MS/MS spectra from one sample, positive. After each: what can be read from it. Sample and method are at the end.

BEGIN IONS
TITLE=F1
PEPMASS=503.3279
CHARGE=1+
149.044 48
151.111 79 C10H15O+
291.113 303 C16H20O3P+
329.165 83
335.139 59 C18H24O4P+ (loss of C12H24)
347.176 999 C20H28O3P+ (loss of C10H20O)
385.228 141
391.202 735 C22H32O4P+ (loss of C8H16)
403.238 187 C24H36O3P+ (loss of C6H12O)
441.290 178
447.264 309 C26H40O4P+ (loss of C4H8)
503.329 42 precursor
END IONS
C30H48O4P+; most likely C30H47O4P as [M+H]+. No structure assigned. Observed at 2151 s.
Structure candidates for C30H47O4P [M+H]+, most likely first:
24% bis(2,4-ditert-butylphenyl) 2-hydroxyethyl phosphite, CC(C)(C)c1ccc(OP(OCCO)Oc2ccc(C(C)(C)C)cc2C(C)(C)C)c(C(C)(C)C)c1
76% not listed

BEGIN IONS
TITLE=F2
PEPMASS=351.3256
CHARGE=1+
95.085 681 C7H11+
97.101 399 C7H13+
109.101 874 C8H13+
111.117 384 C8H15+
113.060 268 C6H9O2+
123.117 862 C9H15+
137.132 999 C10H17+
141.091 240 C8H13O2+
151.148 457 C11H19+
165.127 260 C11H17O+ (loss of C12H26O)
165.163 303 C12H21+ (loss of C11H22O2)
179.143 226 C12H19O+ (loss of C11H24O)
179.179 334 C13H23+ (loss of C10H20O2)
183.137 625 C11H19O2+ (loss of C12H24)
207.174 232 C14H23O+ (loss of C9H20O)
249.221 243 C17H29O+ (loss of C6H14O)
333.314 504 C23H41O+ (loss of H2O)
351.324 566 precursor
END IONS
The ion is C23H43O2+. Observed at 2197 s.

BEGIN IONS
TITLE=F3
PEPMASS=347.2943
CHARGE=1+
95.085 33 C7H11+
97.101 99 C7H13+
107.049 38 C7H7O+
109.101 34 C8H13+
111.117 67 C8H15+
123.116 82 C9H15+
135.080 389 C9H11O+
147.080 33 C10H11O+
149.096 338 C10H13O+ (loss of C13H26O)
151.075 175 C9H11O2+ (loss of C14H28)
161.095 53 C11H13O+ (loss of C12H26O)
163.111 44 C11H15O+ (loss of C12H24O)
165.090 63 C10H13O2+ (loss of C13H26)
175.111 302 C12H15O+ (loss of C11H24O)
179.106 93 C11H15O2+ (loss of C12H24)
189.126 46 C13H17O+ (loss of C10H22O)
203.142 186 C14H19O+ (loss of C9H20O)
347.293 999 precursor
END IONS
The ion is C23H39O2+. Observed at 2220 s.

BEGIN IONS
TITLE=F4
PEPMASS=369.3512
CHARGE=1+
95.085 54 C7H11+
109.101 66 C8H13+
123.117 42 C9H15+
135.116 97 C10H15+
147.116 132 C11H15+
149.132 53 C11H17+
161.132 122 C12H17+
175.148 54 C13H19+ (loss of C14H26)
189.163 41 C14H21+ (loss of C13H24)
203.179 41 C15H23+ (loss of C12H22)
215.179 50 C16H23+ (loss of C11H22)
243.210 56 C18H27+ (loss of C9H18)
257.226 41 C19H29+ (loss of C8H16)
259.241 55 C19H31+ (loss of C8H14)
287.272 43 C21H35+ (loss of C6H10)
324.325 56
327.077 43
369.351 999 precursor
END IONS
The ion is C27H45+. Likely class: Steroids and steroid derivatives. Observed at 2223 s.

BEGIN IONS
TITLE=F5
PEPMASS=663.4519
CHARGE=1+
383.138 42 C22H24O4P+
439.202 448 C26H32O4P+
495.264 999 C30H40O4P+ (loss of C12H24)
551.326 826 C34H48O4P+ (loss of C8H16)
607.390 166 C38H56O4P+ (loss of C4H8)
END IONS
[M+H]+ of Tris(2,4-di-tert-butylphenyl)phosphate (C42H63O4P); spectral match. CC(C)(C)c1ccc(OP(=O)(Oc2ccc(C(C)(C)C)cc2C(C)(C)C)Oc2ccc(C(C)(C)C)cc2C(C)(C)C)c(C(C)(C)C)c1. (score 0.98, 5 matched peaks). Observed at 2228 s.

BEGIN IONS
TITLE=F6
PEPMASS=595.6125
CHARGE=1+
95.085 57 C7H11+
108.044 53
109.100 42 C8H13+
133.085 54
159.080 100
215.142 66
227.200 584 C14H27O2+
228.201 59
231.077 59
255.231 581 C16H31O2+
256.232 42
298.309 999 C19H40NO+
502.109 55
END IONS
The ion is C38H79N2O2+. Observed at 2246 s.

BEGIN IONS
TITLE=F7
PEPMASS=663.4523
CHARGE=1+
383.281 44
439.202 313 C26H32O4P+
495.264 999 C30H40O4P+ (loss of C12H24)
551.327 727 C34H48O4P+ (loss of C8H16)
607.389 169 C38H56O4P+ (loss of C4H8)
END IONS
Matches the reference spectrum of Tris(2,4-di-tert-butylphenyl)phosphate. Formula C42H63O4P, ion [M+H]+, structure CC(C)(C)c1ccc(OP(=O)(Oc2ccc(C(C)(C)C)cc2C(C)(C)C)Oc2ccc(C(C)(C)C)cc2C(C)(C)C)c(C(C)(C)C)c1. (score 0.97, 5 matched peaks). Observed at 2293 s.

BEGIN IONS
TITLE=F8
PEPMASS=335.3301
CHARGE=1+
95.085 116 C7H11+
97.065 104 C6H9O+
97.101 114 C7H13+
107.085 88 C8H11+
109.101 221 C8H13+
111.116 134 C8H15+
121.101 96 C9H13+
123.117 235 C9H15+
125.096 125 C8H13O+
135.116 52 C10H15+
137.132 98 C10H17+ (loss of C13H26O)
149.132 104 C11H17+ (loss of C12H26O)
151.147 61 C11H19+ (loss of C12H24O)
167.142 143 C11H19O+ (loss of C12H24)
177.163 55 C13H21+ (loss of C10H22O)
191.179 112 C14H23+ (loss of C9H20O)
317.319 89 C23H41+ (loss of H2O)
335.330 999 precursor
END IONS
Level 3: related to the [M+H-H2O]+ ion of Lactobacillic acid, CCCCCCC1CC1CCCCCCCCCC(=O)O, with +C4H8 (+56.0626 Da). That gives C23H43O+. The link is tentative. Observed at 2325 s.

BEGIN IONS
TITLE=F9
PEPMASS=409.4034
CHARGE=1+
95.085 512 C7H11+
97.101 539 C7H13+
99.080 104 C6H11O+
109.101 999 C8H13+
111.116 557 C8H15+
114.091 91
121.101 128 C9H13+
123.116 928 C9H15+
125.132 228 C9H17+
127.111 117 C8H15O+
135.116 109 C10H15+
137.132 437 C10H17+
141.127 109 C9H17O+
149.132 130 C11H17+
151.147 406 C11H19+
165.163 184 C12H21+
191.179 100 C14H23+
353.247 122
END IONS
C27H53O2+; most likely C27H52O2 as [M+H]+. No structure assigned. Observed at 2344 s.

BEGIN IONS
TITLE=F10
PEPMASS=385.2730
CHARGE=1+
91.054 507 C7H7+
93.070 541 C7H9+
95.085 362 C7H11+
105.070 431 C8H9+
107.085 333 C8H11+
109.101 162 C8H13+
117.069 246 C9H9+
119.085 495 C9H11+
121.101 269 C9H13+
131.085 400 C10H11+
133.101 288 C10H13+
145.101 274 C11H13+
147.116 190 C11H15+
159.116 182 C12H15+
298.309 257
323.330 453
324.332 226
385.273 999 precursor
END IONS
The ion is C25H37O3+. Observed at 2360 s.

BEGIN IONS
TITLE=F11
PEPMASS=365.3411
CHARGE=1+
95.085 625 C7H11+
97.101 333 C7H13+
109.101 999 C8H13+
111.117 309 C8H15+
113.059 770 C6H9O2+
123.080 287 C8H11O+
123.116 895 C9H15+
127.075 307 C7H11O2+
137.096 312 C9H13O+
137.132 811 C10H17+
141.091 237 C8H13O2+
151.111 250 C10H15O+
151.148 624 C11H19+
155.106 393 C9H15O2+
165.163 338 C12H21+
179.142 251 C12H19O+ (loss of C12H26O)
347.330 374 C24H43O+ (loss of H2O)
365.340 453 precursor
END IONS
The ion is C24H45O2+. Observed at 2401 s.

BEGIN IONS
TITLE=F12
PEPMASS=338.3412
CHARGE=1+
95.085 95 C7H11+
97.101 156 C7H13+
100.076 58 C5H10NO+
109.101 95 C8H13+
111.117 114 C8H15+
114.091 113 C6H12NO+
121.101 74 C9H13+
123.117 69 C9H15+
128.107 97 C7H14NO+
135.116 116 C10H15+
142.122 73 C8H16NO+ (loss of C14H28)
149.132 100 C11H17+ (loss of C11H27NO)
156.138 58 C9H18NO+ (loss of C13H26)
163.148 77 C12H19+ (loss of C10H25NO)
170.153 53 C10H20NO+ (loss of C12H24)
303.304 304 C22H39+ (loss of H2O + NH3)
321.314 319 C22H41O+ (loss of NH3)
338.341 999 precursor
END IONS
C22H44NO+; most likely C22H43NO as [M+H]+. No structure assigned. Observed at 2409 s.

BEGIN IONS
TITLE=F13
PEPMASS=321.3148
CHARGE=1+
95.085 99 C7H11+
97.065 18 C6H9O+
97.101 128 C7H13+
109.101 91 C8H13+
111.080 24 C7H11O+
111.117 90 C8H15+
121.101 43 C9H13+
123.117 66 C9H15+ (loss of C13H26O)
125.096 16 C8H13O+ (loss of C14H28)
125.132 34 C9H17+ (loss of C13H24O)
135.117 60 C10H15+ (loss of C12H26O)
137.132 34 C10H17+ (loss of C12H24O)
149.132 46 C11H17+ (loss of C11H24O)
151.148 19 C11H19+ (loss of C11H22O)
163.148 28 C12H19+ (loss of C10H22O)
265.062 17
303.304 198 C22H39+ (loss of H2O)
321.314 999 precursor
END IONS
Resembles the [M+H-H2O]+ spectrum of Lactobacillic acid (CCCCCCC1CC1CCCCCCCCCC(=O)O, m/z 279.2682); the precursor differs by +C3H6. Ion formula C22H41O+. Observed at 2427 s.

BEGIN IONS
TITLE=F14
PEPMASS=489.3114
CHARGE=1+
321.124 125 C17H22O4P+ (loss of C12H24)
377.186 999 C21H30O4P+ (loss of C8H16)
433.248 447 C25H38O4P+ (loss of C4H8)
489.312 58 precursor
END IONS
C29H46O4P+; most likely C29H45O4P as [M+H]+. No structure assigned. Observed at 2435 s.
Structure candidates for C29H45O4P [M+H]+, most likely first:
20% bis(2,4-ditert-butylphenyl) methyl phosphate, COP(=O)(Oc1ccc(C(C)(C)C)cc1C(C)(C)C)Oc1ccc(C(C)(C)C)cc1C(C)(C)C
80% not listed

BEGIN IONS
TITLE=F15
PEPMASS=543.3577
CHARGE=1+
375.171 140 C21H28O4P+ (loss of C12H24)
431.233 999 C25H36O4P+ (loss of C8H16)
487.296 594 C29H44O4P+ (loss of C4H8)
543.358 109 precursor
END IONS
C33H52O4P+; most likely C33H51O4P as [M+H]+. No structure assigned. Observed at 2453 s.

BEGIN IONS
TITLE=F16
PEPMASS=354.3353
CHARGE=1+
95.085 203 C7H11+
97.101 356 C7H13+
103.075 637 C5H11O2+
109.101 235 C8H13+
111.116 281 C8H15+
123.117 120 C9H15+
137.132 97 C10H17+
256.299 157 C17H38N+ (loss of C5H6O2)
282.313 127 C19H40N+ (loss of C3H4O2)
285.009 297
294.314 730 C20H40N+ (loss of C2H4O2)
296.299 92
312.325 999 C20H42NO+ (loss of C2H2O)
319.296 132
323.330 275
324.325 309 C21H42NO+ (loss of CH2O)
326.342 133 C21H44NO+ (loss of CO)
336.326 342 C22H42NO+ (loss of H2O)
END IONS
C22H44NO2+; most likely C22H43NO2 as [M+H]+. No structure assigned. Observed at 2471 s.

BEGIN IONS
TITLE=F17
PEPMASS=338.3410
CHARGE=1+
95.085 122 C7H11+
97.101 205 C7H13+
100.076 79 C5H10NO+
109.101 113 C8H13+
111.117 141 C8H15+
114.091 134 C6H12NO+
121.101 93 C9H13+
123.117 77 C9H15+
125.096 64 C8H13O+
128.107 110 C7H14NO+
135.116 133 C10H15+
142.122 81 C8H16NO+ (loss of C14H28)
149.132 116 C11H17+ (loss of C11H27NO)
156.138 73 C9H18NO+ (loss of C13H26)
163.148 85 C12H19+ (loss of C10H25NO)
303.304 347 C22H39+ (loss of H2O + NH3)
321.314 379 C22H41O+ (loss of NH3)
338.341 999 precursor
END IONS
C22H44NO+; most likely C22H43NO as [M+H]+. No structure assigned. Observed at 2473 s.

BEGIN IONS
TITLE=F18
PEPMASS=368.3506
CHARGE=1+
95.085 713 C7H11+
97.101 559 C7H13+
99.080 54 C6H11O+
109.101 853 C8H13+
111.117 334 C8H15+
123.117 461 C9H15+
125.132 107 C9H17+
137.132 173 C10H17+
151.148 95 C11H19+
165.163 65 C12H21+
284.295 46 C18H38NO+ (loss of C5H8O)
305.319 295 C22H41+ (loss of CH5NO2)
311.330 339 C21H43O+ (loss of C2H3NO)
323.330 999 C22H43O+ (loss of CH3NO)
340.356 487 C22H46NO+ (loss of CO)
350.340 129 C23H44NO+ (loss of H2O)
END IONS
Ion formula probably C23H46NO2+. Observed at 2504 s.

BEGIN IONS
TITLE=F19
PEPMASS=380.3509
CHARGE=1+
111.044 919 C6H7O2+
270.315 999 C18H40N+ (loss of C6H6O2)
352.357 54 C23H46NO+ (loss of CO)
380.352 267 precursor
END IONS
C24H46NO2+; most likely C24H45NO2 as [M+H]+. No structure assigned. Observed at 2558 s.
Structure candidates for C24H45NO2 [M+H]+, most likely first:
23% CCCCCCCCCCCCCCCCCCNCc1ccc(CO)o1 (in silico)
77% not listed

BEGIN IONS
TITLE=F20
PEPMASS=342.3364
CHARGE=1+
324.363 142
325.310 999 C21H41O2+ (loss of NH3)
END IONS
The ion is C21H44NO2+. Observed at 2564 s.

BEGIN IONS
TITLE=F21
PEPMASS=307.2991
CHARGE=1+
93.070 103 C7H9+
95.085 589 C7H11+
97.065 103 C6H9O+
97.101 613 C7H13+
107.085 150 C8H11+
109.101 570 C8H13+ (loss of C13H26O)
111.080 110 C7H11O+ (loss of C14H28)
111.116 329 C8H15+ (loss of C13H24O)
121.101 361 C9H13+ (loss of C12H26O)
123.116 338 C9H15+ (loss of C12H24O)
135.116 340 C10H15+ (loss of C11H24O)
137.132 146 C10H17+ (loss of C11H22O)
149.132 250 C11H17+ (loss of C10H22O)
151.147 81 C11H19+ (loss of C10H20O)
163.147 175 C12H19+ (loss of C9H20O)
177.163 95 C13H21+ (loss of C8H18O)
289.288 426 C21H37+ (loss of H2O)
307.296 999 precursor
END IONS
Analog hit: Lactobacillic acid | CCCCCCC1CC1CCCCCCCCCC(=O)O | [M+H-H2O]+ | delta +28.0313 | +C2H4. Ion formula C21H39O+. Observed at 2585 s.

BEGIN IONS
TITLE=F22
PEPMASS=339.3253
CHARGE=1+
95.085 999 C7H11+
97.101 586 C7H13+
109.101 753 C8H13+
111.117 344 C8H15+
121.101 49 C9H13+
123.117 487 C9H15+
125.132 88 C9H17+
135.117 57 C10H15+
137.132 255 C10H17+
149.132 46 C11H17+ (loss of C11H26O2)
151.148 94 C11H19+ (loss of C11H24O2)
165.163 44 C12H21+ (loss of C10H22O2)
249.257 114 C18H33+ (loss of C4H10O2)
267.268 406 C18H35O+ (loss of C4H8O)
304.307 57
322.318 62
END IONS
C22H43O2+; most likely C22H42O2 as [M+H]+. No structure assigned. Observed at 2626 s.

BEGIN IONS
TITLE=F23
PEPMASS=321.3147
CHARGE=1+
95.085 128 C7H11+
97.101 154 C7H13+
107.085 22 C8H11+
109.101 135 C8H13+
111.117 105 C8H15+
121.101 69 C9H13+
123.116 89 C9H15+ (loss of C13H26O)
125.132 41 C9H17+ (loss of C13H24O)
135.116 74 C10H15+ (loss of C12H26O)
137.132 54 C10H17+ (loss of C12H24O)
149.132 56 C11H17+ (loss of C11H24O)
151.148 29 C11H19+ (loss of C11H22O)
163.148 42 C12H19+ (loss of C10H22O)
177.163 29 C13H21+ (loss of C9H20O)
191.179 23 C14H23+ (loss of C8H18O)
205.194 23 C15H25+ (loss of C7H16O)
303.304 293 C22H39+ (loss of H2O)
321.314 999 precursor
END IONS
The ion is C22H41O+. Likely class: Fatty Acyls. Observed at 2699 s.

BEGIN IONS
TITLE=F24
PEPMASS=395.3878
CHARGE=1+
95.085 382 C7H11+
97.101 447 C7H13+
107.085 211 C8H11+
109.101 999 C8H13+
111.117 360 C8H15+
115.075 98 C6H11O2+
121.101 282 C9H13+
123.116 497 C9H15+
125.096 328 C8H13O+
125.132 147 C9H17+
135.116 136 C10H15+
137.132 224 C10H17+
149.132 500 C11H17+
151.148 358 C11H19+
163.147 115 C12H19+
191.179 173 C14H23+
339.195 268
395.394 145
END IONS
C26H51O2+; most likely C26H50O2 as [M+H]+. No structure assigned. Observed at 2766 s.

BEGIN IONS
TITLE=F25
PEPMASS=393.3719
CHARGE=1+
95.085 408 C7H11+
97.101 312 C7H13+
109.101 572 C8H13+
111.117 340 C8H15+
113.059 247 C6H9O2+
123.116 619 C9H15+
137.132 789 C10H17+
141.091 354 C8H13O2+
151.148 346 C11H19+
165.127 272 C11H17O+
165.163 286 C12H21+
179.142 196 C12H19O+
179.179 213 C13H23+
183.137 999 C11H19O2+
197.153 195 C12H21O2+ (loss of C14H28)
207.173 218 C14H23O+ (loss of C12H26O)
249.220 221 C17H29O+ (loss of C9H20O)
375.361 681 C26H47O+ (loss of H2O)
END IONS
Ion formula probably C26H49O2+. Observed at 2795 s.

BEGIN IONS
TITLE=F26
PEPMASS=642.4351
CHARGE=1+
91.054 999 C7H7+
105.033 155 C7H5O+
111.044 195 C6H7O2+
129.054 262 C6H9O3+
267.267 50 C18H35O+
328.355 40 C21H46NO+
413.325 85 C24H45O5+
END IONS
C38H60NO7+; most likely C38H56O7 as [M+NH4]+. No structure assigned. Observed at 2798 s.
Structure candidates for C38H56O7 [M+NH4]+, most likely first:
6% CCCCCCCCCCCCCCCCCC(=O)OCC(O)C1OC(c2ccccc2)OC2COC(c3ccccc3)OC21
4% CC(C)CCCCCCCCCCCCCCC(=O)OCC(O)C1OC(c2ccccc2)OC2COC(c3ccccc3)OC21
90% not listed

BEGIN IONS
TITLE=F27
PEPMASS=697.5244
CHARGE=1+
146.981 174 C2H5NaO4P+
514.458 999
638.450 353 C34H66NNaO6P+ (loss of C3H9N)
END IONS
Lipid SM 32:1;O2 (C37H75N2O6P, [M+Na]+); chains and positions are not fixed. Observed at 2816 s.

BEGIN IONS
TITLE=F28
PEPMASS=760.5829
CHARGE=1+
184.073 999 C5H15NO4P+
184.980 43
281.062 149
282.143 65
283.142 103 C14H21NO5+•
429.191 56
430.249 51
431.234 81
503.276 86
504.185 42
505.177 185
575.660 145
701.639 47
742.788 106
743.644 88
END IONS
phosphatidylcholine; PC 34:1; C42H82NO8P; [M+H]+. Observed at 2818 s.

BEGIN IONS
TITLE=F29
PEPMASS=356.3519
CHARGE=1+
97.101 143 C7H13+
100.112 56 C6H14N+
184.206 58 C12H26N+ (loss of C10H20O2)
212.236 65 C14H30N+ (loss of C8H16O2)
268.299 129 C18H38N+ (loss of C4H8O2)
285.009 94
286.009 206
294.315 139 C20H40N+ (loss of C2H6O2)
296.330 167 C20H42N+ (loss of C2H4O2)
300.324 63 C19H42NO+ (loss of C3H4O)
308.329 143 C21H42N+ (loss of CH4O2)
312.323 47
312.362 343 C21H46N+ (loss of CO2)
313.328 355
313.363 118
314.340 66 C20H44NO+ (loss of C2H2O)
326.340 999 C21H44NO+ (loss of CH2O)
338.342 619 C22H44NO+ (loss of H2O)
END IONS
C22H46NO2+; most likely C22H45NO2 as [M+H]+. No structure assigned. Observed at 2842 s.

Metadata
Species: Homo sapiens
MS platform: LTQ Orbitrap Velos
Sample: treatment: mock infection (control); material: primary lung fibroblasts; time: 0 h; method: lipidomics LC-MS/MS, HSST3 column, positive mode
Project: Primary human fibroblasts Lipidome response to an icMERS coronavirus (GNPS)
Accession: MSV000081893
